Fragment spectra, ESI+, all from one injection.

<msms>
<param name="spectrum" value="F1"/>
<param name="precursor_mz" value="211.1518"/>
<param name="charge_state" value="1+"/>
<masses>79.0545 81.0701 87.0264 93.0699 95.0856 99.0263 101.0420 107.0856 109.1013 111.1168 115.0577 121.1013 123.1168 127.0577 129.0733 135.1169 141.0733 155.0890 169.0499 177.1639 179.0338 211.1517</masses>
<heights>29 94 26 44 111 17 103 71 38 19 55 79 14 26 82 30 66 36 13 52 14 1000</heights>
<assignment>"C6H7+ (loss of C7H16S)" "C6H9+ (loss of C7H14S)" "C4H7S+ (loss of C9H16)" "C7H9+ (loss of C6H14S)" "C7H11+ (loss of C6H12S)" "C5H7S+ (loss of C8H16)" "C5H9S+ (loss of C8H14)" "C8H11+ (loss of C5H12S)" "C8H13+ (loss of C5H10S)" "C8H15+ (loss of C5H8S)" "C6H11S+ (loss of C7H12)" "C9H13+ (loss of C4H10S)" "C9H15+ (loss of C4H8S)" "C7H11S+ (loss of C6H12)" "C7H13S+ (loss of C6H10)" "C10H15+ (loss of C3H8S)" "C8H13S+ (loss of C5H10)" "C9H15S+ (loss of C4H8)" "" "C13H21+ (loss of H2S)" "" "C13H23S+ (precursor)"</assignment>
</msms>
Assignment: The ion is C13H23S+. (p = 0.99). RT = 202 s

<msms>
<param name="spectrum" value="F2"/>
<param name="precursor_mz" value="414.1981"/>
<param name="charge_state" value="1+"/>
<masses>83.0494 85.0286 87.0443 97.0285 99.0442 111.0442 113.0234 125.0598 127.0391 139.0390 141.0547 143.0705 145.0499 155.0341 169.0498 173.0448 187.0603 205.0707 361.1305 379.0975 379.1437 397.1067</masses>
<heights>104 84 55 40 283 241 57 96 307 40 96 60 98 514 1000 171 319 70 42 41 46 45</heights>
<assignment>"C5H7O+" "C4H5O2+" "C4H7O2+" "C5H5O2+" "C5H7O2+" "C6H7O2+" "C5H5O3+" "C7H9O2+" "C6H7O3+" "C7H7O3+" "C7H9O3+" "C7H11O3+" "C6H9O4+" "C7H7O4+" "C8H9O4+" "C7H9O5+" "C8H11O5+" "C8H13O6+" "" "" "" ""</assignment>
</msms>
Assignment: C16H32NO11+; most likely C16H28O11 as [M+NH4]+. No structure assigned. Likely class: Organooxygen compounds. (p = 0.95). RT = 186 s

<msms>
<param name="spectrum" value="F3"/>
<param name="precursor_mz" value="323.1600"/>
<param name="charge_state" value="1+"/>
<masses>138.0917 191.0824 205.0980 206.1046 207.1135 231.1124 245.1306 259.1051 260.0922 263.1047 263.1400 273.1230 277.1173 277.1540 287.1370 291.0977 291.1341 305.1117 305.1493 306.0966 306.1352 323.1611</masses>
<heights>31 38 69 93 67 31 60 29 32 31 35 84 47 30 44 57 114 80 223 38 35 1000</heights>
<assignment>"C8H12NO+ (loss of C8H11NO4)" "C10H11N2O2+ (loss of C6H12O3)" "C11H13N2O2+ (loss of C5H10O3)" "C11H14N2O2+•" "C11H15N2O2+ (loss of C5H8O3)" "C13H15N2O2+ (loss of C3H8O3)" "" "" "C14H14NO4+ (loss of C2H9NO)" "" "C14H19N2O3+ (loss of C2H4O2)" "C15H17N2O3+ (loss of CH6O2)" "" "C15H21N2O3+ (loss of CH2O2)" "" "" "C15H19N2O4+ (loss of CH4O)" "" "C16H21N2O4+ (loss of H2O)" "" "" "C16H23N2O5+ (precursor)"</assignment>
</msms>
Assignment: Ion formula probably C16H23N2O5+. (p = 0.88). RT = 193 s

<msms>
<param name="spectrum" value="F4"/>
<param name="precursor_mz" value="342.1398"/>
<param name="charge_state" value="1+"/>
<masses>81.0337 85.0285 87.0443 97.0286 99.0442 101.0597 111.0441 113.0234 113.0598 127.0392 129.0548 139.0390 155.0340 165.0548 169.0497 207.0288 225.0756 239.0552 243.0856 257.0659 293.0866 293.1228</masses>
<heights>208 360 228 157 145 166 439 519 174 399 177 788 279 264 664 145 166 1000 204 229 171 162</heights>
<assignment>"C5H5O+" "C4H5O2+" "C4H7O2+" "C5H5O2+" "C5H7O2+" "C5H9O2+" "C6H7O2+" "C5H5O3+" "C6H9O2+" "C6H7O3+" "C6H9O3+" "C7H7O3+" "C7H7O4+ (loss of C5H17NO6)" "C9H9O3+ (loss of C3H15NO7)" "C8H9O4+ (loss of C4H15NO6)" "" "C11H13O5+ (loss of CH11NO5)" "C11H11O6+ (loss of CH13NO4)" "C11H15O6+ (loss of CH9NO4)" "C11H13O7+ (loss of CH11NO3)" "C11H17O9+ (loss of CH7NO)" ""</assignment>
</msms>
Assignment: C12H24NO10+; most likely C12H20O10 as [M+NH4]+. No structure assigned. (p = 0.90). RT = 146 s

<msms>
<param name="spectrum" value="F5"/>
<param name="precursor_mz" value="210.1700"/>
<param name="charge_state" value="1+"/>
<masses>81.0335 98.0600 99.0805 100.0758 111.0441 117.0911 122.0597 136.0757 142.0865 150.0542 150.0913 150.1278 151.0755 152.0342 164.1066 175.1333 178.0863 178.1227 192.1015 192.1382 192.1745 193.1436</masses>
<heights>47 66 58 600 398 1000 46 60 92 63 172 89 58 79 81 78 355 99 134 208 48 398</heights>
<assignment>"C5H5O+ (loss of C4H19NO3)" "" "C6H11O+ (loss of C3H13NO3)" "" "" "C6H13O2+ (loss of C3H11NO2)" "" "" "" "" "" "" "" "" "" "C9H19O3+ (loss of H2O + NH3)" "" "" "" "" "" "C9H21O4+ (loss of NH3)"</assignment>
</msms>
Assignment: The ion is C9H24NO4+. (p = 0.98). RT = 206 s

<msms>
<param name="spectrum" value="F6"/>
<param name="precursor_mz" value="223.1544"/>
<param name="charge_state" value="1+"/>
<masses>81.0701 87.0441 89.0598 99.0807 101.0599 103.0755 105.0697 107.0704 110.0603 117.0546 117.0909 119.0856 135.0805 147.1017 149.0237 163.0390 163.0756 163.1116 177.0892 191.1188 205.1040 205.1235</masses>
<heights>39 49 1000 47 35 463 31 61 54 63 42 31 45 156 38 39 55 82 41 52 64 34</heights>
<assignment>"" "C4H7O2+ (loss of C6H16O3)" "C4H9O2+ (loss of C6H14O3)" "C6H11O+ (loss of C4H12O4)" "" "C5H11O2+ (loss of C5H12O3)" "" "C4H11O3+ (loss of C6H12O2)" "" "C5H9O3+ (loss of C5H14O2)" "C6H13O2+ (loss of C4H10O3)" "" "C9H11O+ (loss of CH12O4)" "C7H15O3+ (loss of C3H8O2)" "" "" "" "" "" "" "" ""</assignment>
</msms>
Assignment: C10H23O5+; most likely C10H22O5 as [M+H]+. No structure assigned. (p = 0.95). RT = 194 s.
Possible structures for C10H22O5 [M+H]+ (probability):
- CC(O)COC(C)COCCOCCO (in silico) 0.08
- 2-[2-[2-(2-hydroxyethoxy)ethoxy]propoxy]propan-1-ol, CC(CO)OCC(C)OCCOCCO 0.05
- CC(O)COCC(C)OCCOCCO (in silico) 0.04
- none of these 0.83

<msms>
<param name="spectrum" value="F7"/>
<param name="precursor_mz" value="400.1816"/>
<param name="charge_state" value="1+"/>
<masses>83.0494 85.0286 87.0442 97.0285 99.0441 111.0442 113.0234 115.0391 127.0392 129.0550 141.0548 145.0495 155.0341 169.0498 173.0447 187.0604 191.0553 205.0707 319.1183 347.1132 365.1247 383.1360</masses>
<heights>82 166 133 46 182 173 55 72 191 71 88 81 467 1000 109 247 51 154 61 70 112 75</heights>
<assignment>"C5H7O+" "C4H5O2+" "C4H7O2+" "C5H5O2+" "C5H7O2+" "C6H7O2+" "C5H5O3+" "C5H7O3+" "C6H7O3+" "C6H9O3+" "C7H9O3+" "C6H9O4+" "C7H7O4+" "C8H9O4+" "C7H9O5+" "C8H11O5+" "C7H11O6+" "C8H13O6+ (loss of C7H17NO5)" "" "" "" ""</assignment>
</msms>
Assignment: C15H30NO11+; most likely C15H26O11 as [M+NH4]+. No structure assigned. (p = 0.98). RT = 177 s

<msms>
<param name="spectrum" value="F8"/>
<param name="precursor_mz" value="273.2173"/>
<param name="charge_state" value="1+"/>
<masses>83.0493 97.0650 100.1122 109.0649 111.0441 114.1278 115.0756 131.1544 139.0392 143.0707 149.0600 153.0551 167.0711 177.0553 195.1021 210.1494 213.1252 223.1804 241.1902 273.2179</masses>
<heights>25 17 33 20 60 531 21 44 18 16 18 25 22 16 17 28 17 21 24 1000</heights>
<assignment>"C5H7O+ (loss of C9H22N2O2)" "" "C6H14N+ (loss of C8H15NO3)" "" "C6H7O2+ (loss of C8H22N2O)" "C7H16N+ (loss of C7H13NO3)" "C6H11O2+ (loss of C8H18N2O)" "C7H19N2+ (loss of C7H10O3)" "" "" "" "" "" "" "" "C12H20NO2+ (loss of C2H9NO)" "" "C13H23N2O+ (loss of CH6O2)" "" "C14H29N2O3+ (precursor)"</assignment>
</msms>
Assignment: C14H29N2O3+; most likely C14H28N2O3 as [M+H]+. No structure assigned. Likely class: Fatty Acyls. (p = 0.94). RT = 202 s.
Possible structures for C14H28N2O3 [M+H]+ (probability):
- CNCCCCCCNC(=O)CCCCCC(=O)O (in silico) 0.14
- none of these 0.86

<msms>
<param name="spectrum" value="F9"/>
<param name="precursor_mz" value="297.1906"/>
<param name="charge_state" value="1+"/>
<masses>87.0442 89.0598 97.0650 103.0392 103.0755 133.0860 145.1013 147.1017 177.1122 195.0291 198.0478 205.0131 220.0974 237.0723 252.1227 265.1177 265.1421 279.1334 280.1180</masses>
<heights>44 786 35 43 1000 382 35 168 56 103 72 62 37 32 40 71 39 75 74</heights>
<assignment>"C4H7O2+" "C4H9O2+" "" "C4H7O3+ (loss of C9H22O4)" "C5H11O2+ (loss of C8H18O5)" "C6H13O3+ (loss of C7H16O4)" "" "C7H15O3+ (loss of C6H14O4)" "C8H17O4+ (loss of C5H12O3)" "" "" "" "" "" "" "" "" "" ""</assignment>
</msms>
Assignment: C13H29O7+; most likely C13H28O7 as [M+H]+. No structure assigned. (p = 0.98). RT = 218 s.
Possible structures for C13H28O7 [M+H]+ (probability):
- hexaethylene glycol monomethyl ether, COCCOCCOCCOCCOCCOCCO 0.46
- none of these 0.54

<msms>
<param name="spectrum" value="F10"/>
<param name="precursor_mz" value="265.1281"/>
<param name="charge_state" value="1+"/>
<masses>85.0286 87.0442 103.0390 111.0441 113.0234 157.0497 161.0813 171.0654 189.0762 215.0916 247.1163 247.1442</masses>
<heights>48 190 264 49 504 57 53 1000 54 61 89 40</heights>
<assignment>"C4H5O2+ (loss of C7H16O5)" "C4H7O2+ (loss of C7H14O5)" "C4H7O3+ (loss of C7H14O4)" "C6H7O2+ (loss of C5H14O5)" "C5H5O3+ (loss of C6H16O4)" "" "C7H13O4+ (loss of C4H8O3)" "C8H11O4+ (loss of C3H10O3)" "C8H13O5+ (loss of C3H8O2)" "C10H15O5+ (loss of CH6O2)" "" ""</assignment>
</msms>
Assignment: C11H21O7+; most likely C11H20O7 as [M+H]+. No structure assigned. (p = 0.98). RT = 215 s

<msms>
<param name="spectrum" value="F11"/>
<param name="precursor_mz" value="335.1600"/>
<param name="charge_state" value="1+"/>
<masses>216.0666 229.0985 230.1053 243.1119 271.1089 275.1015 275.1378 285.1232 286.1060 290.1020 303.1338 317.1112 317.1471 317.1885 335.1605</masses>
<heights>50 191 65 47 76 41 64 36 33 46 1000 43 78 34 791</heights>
<assignment>"C12H10NO3+ (loss of C5H13NO2)" "" "" "" "C15H15N2O3+ (loss of C2H8O2)" "" "" "" "" "C15H16NO5+ (loss of C2H7N)" "C16H19N2O4+ (loss of CH4O)" "" "" "" "C17H23N2O5+ (precursor)"</assignment>
</msms>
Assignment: The ion is C17H23N2O5+. (p = 0.90). RT = 232 s

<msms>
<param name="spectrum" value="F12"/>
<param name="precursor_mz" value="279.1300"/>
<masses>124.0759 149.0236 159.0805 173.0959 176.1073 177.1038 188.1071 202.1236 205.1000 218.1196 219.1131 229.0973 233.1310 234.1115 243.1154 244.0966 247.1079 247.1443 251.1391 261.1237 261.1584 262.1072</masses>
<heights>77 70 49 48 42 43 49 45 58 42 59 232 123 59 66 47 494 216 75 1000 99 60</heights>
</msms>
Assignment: Unknown. RT = 214 s

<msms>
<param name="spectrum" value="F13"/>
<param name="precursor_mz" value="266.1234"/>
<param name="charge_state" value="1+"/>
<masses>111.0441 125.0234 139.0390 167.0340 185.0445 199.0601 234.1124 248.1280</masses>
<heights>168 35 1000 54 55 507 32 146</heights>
<assignment>"C6H7O2+ (loss of C4H13NO5)" "" "C7H7O3+ (loss of C3H13NO4)" "C8H7O4+ (loss of C2H13NO3)" "C8H9O5+ (loss of C2H11NO2)" "C9H11O5+ (loss of CH9NO2)" "" ""</assignment>
</msms>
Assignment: C10H20NO7+; most likely C10H16O7 as [M+NH4]+. No structure assigned. (p = 0.96). RT = 205 s

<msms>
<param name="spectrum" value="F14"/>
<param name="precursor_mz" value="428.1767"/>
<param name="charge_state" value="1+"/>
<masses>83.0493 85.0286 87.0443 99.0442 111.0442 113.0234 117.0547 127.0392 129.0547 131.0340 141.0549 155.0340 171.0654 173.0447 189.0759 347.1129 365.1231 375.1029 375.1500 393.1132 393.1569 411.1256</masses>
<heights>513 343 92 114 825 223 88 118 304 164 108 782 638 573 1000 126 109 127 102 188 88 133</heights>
<assignment>"C5H7O+" "C4H5O2+" "C4H7O2+" "C5H7O2+" "C6H7O2+" "C5H5O3+" "C5H9O3+" "C6H7O3+" "C6H9O3+" "C5H7O4+" "C7H9O3+" "C7H7O4+" "C8H11O4+" "C7H9O5+" "C8H13O5+" "" "" "" "C13H27O12+ (loss of C3H3N)" "" "" ""</assignment>
</msms>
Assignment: C16H30NO12+; most likely C16H26O12 as [M+NH4]+. No structure assigned. Likely class: Organooxygen compounds. (p = 0.98). RT = 222 s

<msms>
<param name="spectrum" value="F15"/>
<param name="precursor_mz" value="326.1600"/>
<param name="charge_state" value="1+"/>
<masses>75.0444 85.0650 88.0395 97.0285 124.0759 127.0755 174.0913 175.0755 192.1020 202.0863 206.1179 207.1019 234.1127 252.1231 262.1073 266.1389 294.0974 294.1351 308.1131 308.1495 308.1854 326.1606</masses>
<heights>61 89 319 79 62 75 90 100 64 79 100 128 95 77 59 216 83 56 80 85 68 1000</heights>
<assignment>"C3H7O2+" "C5H9O+" "C3H6NO2+" "C5H5O2+" "C7H10NO+" "C7H11O2+ (loss of C9H13NO4)" "C11H12NO+ (loss of C5H12O5)" "C11H11O2+ (loss of C5H13NO4)" "C11H14NO2+ (loss of C5H10O4)" "" "C12H16NO2+ (loss of C4H8O4)" "C12H15O3+ (loss of C4H9NO3)" "C13H16NO3+ (loss of C3H8O3)" "C13H18NO4+ (loss of C3H6O2)" "C14H16NO4+ (loss of C2H8O2)" "C14H20NO4+ (loss of C2H4O2)" "" "" "" "C16H22NO5+ (loss of H2O)" "" "C16H24NO6+ (precursor)"</assignment>
</msms>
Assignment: The ion is C16H24NO6+. (p = 0.99). RT = 220 s

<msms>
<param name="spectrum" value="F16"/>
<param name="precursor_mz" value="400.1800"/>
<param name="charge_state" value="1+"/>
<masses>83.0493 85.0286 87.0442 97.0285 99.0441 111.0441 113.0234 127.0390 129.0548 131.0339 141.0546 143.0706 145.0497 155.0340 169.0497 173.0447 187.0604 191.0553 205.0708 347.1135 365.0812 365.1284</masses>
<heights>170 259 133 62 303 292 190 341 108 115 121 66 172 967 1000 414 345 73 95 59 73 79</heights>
<assignment>"C5H7O+" "C4H5O2+" "C4H7O2+" "C5H5O2+" "C5H7O2+" "C6H7O2+" "C5H5O3+" "C6H7O3+" "C6H9O3+" "C5H7O4+" "C7H9O3+" "C7H11O3+" "C6H9O4+" "C7H7O4+" "C8H9O4+" "C7H9O5+" "C8H11O5+" "C7H11O6+" "C8H13O6+ (loss of C7H17NO5)" "" "" ""</assignment>
</msms>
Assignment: C15H30NO11+; most likely C15H26O11 as [M+NH4]+. No structure assigned. (p = 0.99). RT = 145 s

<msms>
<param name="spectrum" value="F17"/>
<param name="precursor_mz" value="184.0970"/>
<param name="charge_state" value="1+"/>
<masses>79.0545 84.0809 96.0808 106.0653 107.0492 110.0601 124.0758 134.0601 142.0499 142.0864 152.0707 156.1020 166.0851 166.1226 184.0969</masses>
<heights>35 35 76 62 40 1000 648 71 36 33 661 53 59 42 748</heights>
<assignment>"" "" "C6H10N+ (loss of C3H4O3)" "C7H8N+ (loss of C2H6O3)" "C7H7O+ (loss of C2H7NO2)" "C6H8NO+ (loss of C3H6O2)" "C7H10NO+ (loss of C2H4O2)" "C8H8NO+ (loss of CH6O2)" "" "" "C8H10NO2+ (loss of CH4O)" "C8H14NO2+ (loss of CO)" "" "" "C9H14NO3+ (precursor)"</assignment>
</msms>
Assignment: C9H14NO3+; most likely C9H13NO3 as [M+H]+. No structure assigned. (p = 0.82). RT = 215 s

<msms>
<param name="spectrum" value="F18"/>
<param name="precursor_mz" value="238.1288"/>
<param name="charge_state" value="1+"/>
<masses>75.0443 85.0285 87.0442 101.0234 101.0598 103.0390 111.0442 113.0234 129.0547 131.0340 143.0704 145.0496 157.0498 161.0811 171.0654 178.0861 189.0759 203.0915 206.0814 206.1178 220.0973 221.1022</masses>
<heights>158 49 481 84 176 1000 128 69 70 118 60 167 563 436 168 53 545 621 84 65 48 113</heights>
<assignment>"C3H7O2+ (loss of C6H13NO4)" "C4H5O2+ (loss of C5H15NO4)" "C4H7O2+ (loss of C5H13NO4)" "C4H5O3+ (loss of C5H15NO3)" "C5H9O2+ (loss of C4H11NO4)" "C4H7O3+ (loss of C5H13NO3)" "C6H7O2+ (loss of C3H13NO4)" "C5H5O3+ (loss of C4H15NO3)" "C6H9O3+ (loss of C3H11NO3)" "" "C7H11O3+ (loss of C2H9NO3)" "C6H9O4+ (loss of C3H11NO2)" "C7H9O4+ (loss of C2H11NO2)" "C7H13O4+ (loss of C2H7NO2)" "C8H11O4+ (loss of CH9NO2)" "" "C8H13O5+ (loss of CH7NO)" "C9H15O5+ (loss of H2O + NH3)" "" "" "" "C9H17O6+ (loss of NH3)"</assignment>
</msms>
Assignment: C9H20NO6+; most likely C9H16O6 as [M+NH4]+. No structure assigned. (p = 0.99). RT = 222 s

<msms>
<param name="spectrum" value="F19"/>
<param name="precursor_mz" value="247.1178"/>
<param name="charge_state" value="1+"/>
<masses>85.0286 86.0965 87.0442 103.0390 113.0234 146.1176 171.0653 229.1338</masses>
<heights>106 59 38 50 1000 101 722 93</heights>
<assignment>"C4H5O2+ (loss of C7H14O4)" "" "" "C4H7O3+ (loss of C7H12O3)" "C5H5O3+ (loss of C6H14O3)" "" "C8H11O4+ (loss of C3H8O2)" ""</assignment>
</msms>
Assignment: The ion is C11H19O6+. (p = 0.91). RT = 212 s

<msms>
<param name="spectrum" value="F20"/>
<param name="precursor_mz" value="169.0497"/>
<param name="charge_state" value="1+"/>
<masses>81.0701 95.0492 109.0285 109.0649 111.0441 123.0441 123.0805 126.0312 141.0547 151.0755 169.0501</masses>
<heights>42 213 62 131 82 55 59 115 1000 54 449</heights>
<assignment>"C6H9+ (loss of C2O4)" "C6H7O+ (loss of C2H2O3)" "C6H5O2+ (loss of C2H4O2)" "" "C6H7O2+ (loss of C2H2O2)" "C7H7O2+ (loss of CH2O2)" "" "C6H6O3+•" "C7H9O3+ (loss of CO)" "" "C8H9O4+ (precursor)"</assignment>
</msms>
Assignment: The ion is C8H9O4+. (p = 1.00). RT = 227 s

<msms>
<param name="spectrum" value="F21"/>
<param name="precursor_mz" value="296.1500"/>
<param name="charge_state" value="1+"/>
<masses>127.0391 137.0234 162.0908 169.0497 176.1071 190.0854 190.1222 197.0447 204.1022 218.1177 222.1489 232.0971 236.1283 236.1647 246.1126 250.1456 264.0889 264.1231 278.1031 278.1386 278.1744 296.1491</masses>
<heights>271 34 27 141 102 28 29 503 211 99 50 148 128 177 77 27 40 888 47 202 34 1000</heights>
<assignment>"C6H7O3+ (loss of C9H15NO2)" "" "" "C8H9O4+ (loss of C7H13NO)" "C11H14NO+ (loss of C4H8O4)" "" "" "C9H9O5+ (loss of C6H13N)" "C12H14NO2+ (loss of C3H8O3)" "C13H16NO2+ (loss of C2H6O3)" "C13H20NO2+ (loss of C2H2O3)" "C13H14NO3+ (loss of C2H8O2)" "C13H18NO3+ (loss of C2H4O2)" "" "C14H16NO3+ (loss of CH6O2)" "" "" "C14H18NO4+ (loss of CH4O)" "" "C15H20NO4+ (loss of H2O)" "" "C15H22NO5+ (precursor)"</assignment>
</msms>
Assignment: The ion is C15H22NO5+. (p = 0.99). RT = 230 s

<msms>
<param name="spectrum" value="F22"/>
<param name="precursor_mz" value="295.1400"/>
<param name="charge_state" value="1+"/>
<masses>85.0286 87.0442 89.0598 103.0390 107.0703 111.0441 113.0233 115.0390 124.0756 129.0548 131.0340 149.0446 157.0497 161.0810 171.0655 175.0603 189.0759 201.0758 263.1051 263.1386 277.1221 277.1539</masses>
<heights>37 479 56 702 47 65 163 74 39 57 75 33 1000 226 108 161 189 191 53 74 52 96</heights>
<assignment>"" "C4H7O2+" "C4H9O2+" "C4H7O3+ (loss of C8H16O5)" "C4H11O3+ (loss of C8H12O5)" "C6H7O2+ (loss of C6H16O6)" "C5H5O3+ (loss of C7H18O5)" "C5H7O3+ (loss of C7H16O5)" "" "C6H9O3+ (loss of C6H14O5)" "C5H7O4+ (loss of C7H16O4)" "" "C7H9O4+ (loss of C5H14O4)" "C7H13O4+ (loss of C5H10O4)" "" "C7H11O5+ (loss of C5H12O3)" "C8H13O5+ (loss of C4H10O3)" "C9H13O5+ (loss of C3H10O3)" "" "" "" ""</assignment>
</msms>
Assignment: C12H23O8+; most likely C12H22O8 as [M+H]+. No structure assigned. (p = 0.97). RT = 205 s

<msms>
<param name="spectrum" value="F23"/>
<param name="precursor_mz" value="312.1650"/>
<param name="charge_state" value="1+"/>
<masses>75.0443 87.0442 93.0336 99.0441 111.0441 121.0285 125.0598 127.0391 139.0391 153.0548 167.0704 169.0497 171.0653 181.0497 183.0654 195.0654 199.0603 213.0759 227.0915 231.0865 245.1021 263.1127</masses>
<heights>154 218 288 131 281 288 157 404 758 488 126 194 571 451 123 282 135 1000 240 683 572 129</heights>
<assignment>"C3H7O2+" "C4H7O2+" "C6H5O+" "C5H7O2+" "C6H7O2+" "C7H5O2+ (loss of C5H21NO6)" "C7H9O2+ (loss of C5H17NO6)" "C6H7O3+ (loss of C6H19NO5)" "C7H7O3+ (loss of C5H19NO5)" "C8H9O3+ (loss of C4H17NO5)" "C9H11O3+ (loss of C3H15NO5)" "C8H9O4+ (loss of C4H17NO4)" "C8H11O4+ (loss of C4H15NO4)" "C9H9O4+ (loss of C3H17NO4)" "C9H11O4+ (loss of C3H15NO4)" "C10H11O4+ (loss of C2H15NO4)" "C9H11O5+ (loss of C3H15NO3)" "C10H13O5+ (loss of C2H13NO3)" "C11H15O5+ (loss of CH11NO3)" "C10H15O6+ (loss of C2H11NO2)" "C11H17O6+ (loss of CH9NO2)" "C11H19O7+ (loss of CH7NO)"</assignment>
</msms>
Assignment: C12H26NO8+; most likely C12H22O8 as [M+NH4]+. No structure assigned. (p = 0.92). RT = 186 s

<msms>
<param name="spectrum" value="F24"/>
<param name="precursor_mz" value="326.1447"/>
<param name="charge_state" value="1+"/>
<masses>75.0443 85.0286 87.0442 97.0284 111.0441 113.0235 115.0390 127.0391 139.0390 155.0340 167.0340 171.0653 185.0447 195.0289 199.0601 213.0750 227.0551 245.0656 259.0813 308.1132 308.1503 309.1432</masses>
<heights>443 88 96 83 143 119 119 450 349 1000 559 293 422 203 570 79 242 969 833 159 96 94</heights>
<assignment>"C3H7O2+" "C4H5O2+" "C4H7O2+" "C5H5O2+" "C6H7O2+" "C5H5O3+" "C5H7O3+" "C6H7O3+ (loss of C6H17NO6)" "C7H7O3+ (loss of C5H17NO6)" "C7H7O4+ (loss of C5H17NO5)" "C8H7O4+ (loss of C4H17NO5)" "C8H11O4+ (loss of C4H13NO5)" "" "C9H7O5+ (loss of C3H17NO4)" "C9H11O5+ (loss of C3H13NO4)" "C10H13O5+ (loss of C2H11NO4)" "C10H11O6+ (loss of C2H13NO3)" "C10H13O7+ (loss of C2H11NO2)" "C11H15O7+ (loss of CH9NO2)" "" "" ""</assignment>
</msms>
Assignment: C12H24NO9+; most likely C12H20O9 as [M+NH4]+. No structure assigned. (p = 0.96). RT = 201 s

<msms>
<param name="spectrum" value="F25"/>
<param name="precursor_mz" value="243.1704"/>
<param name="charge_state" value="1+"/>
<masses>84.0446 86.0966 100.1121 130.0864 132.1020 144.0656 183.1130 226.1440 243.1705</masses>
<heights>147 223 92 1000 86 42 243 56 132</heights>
<assignment>"C4H6NO+ (loss of C8H17NO2)" "C5H12N+ (loss of C7H11NO3)" "C6H14N+ (loss of C6H9NO3)" "C6H12NO2+ (loss of C6H11NO)" "C6H14NO2+ (loss of C6H9NO)" "C6H10NO3+ (loss of C6H13N)" "C9H15N2O2+ (loss of C3H8O)" "C12H20NO3+ (loss of NH3)" "C12H23N2O3+ (precursor)"</assignment>
</msms>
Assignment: C12H23N2O3+; most likely C12H22N2O3 as [M+H]+. No structure assigned. Likely class: Carboxylic acids and derivatives. (p = 0.75). RT = 225 s

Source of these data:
Source given for the study: environmental samples
Instrument: Q Exactive
Study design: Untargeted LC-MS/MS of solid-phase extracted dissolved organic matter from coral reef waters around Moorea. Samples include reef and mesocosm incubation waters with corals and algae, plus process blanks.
Extract: solid-phase extraction (PPL)
Material: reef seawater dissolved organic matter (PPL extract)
Setting: coral reef, Moorea
Data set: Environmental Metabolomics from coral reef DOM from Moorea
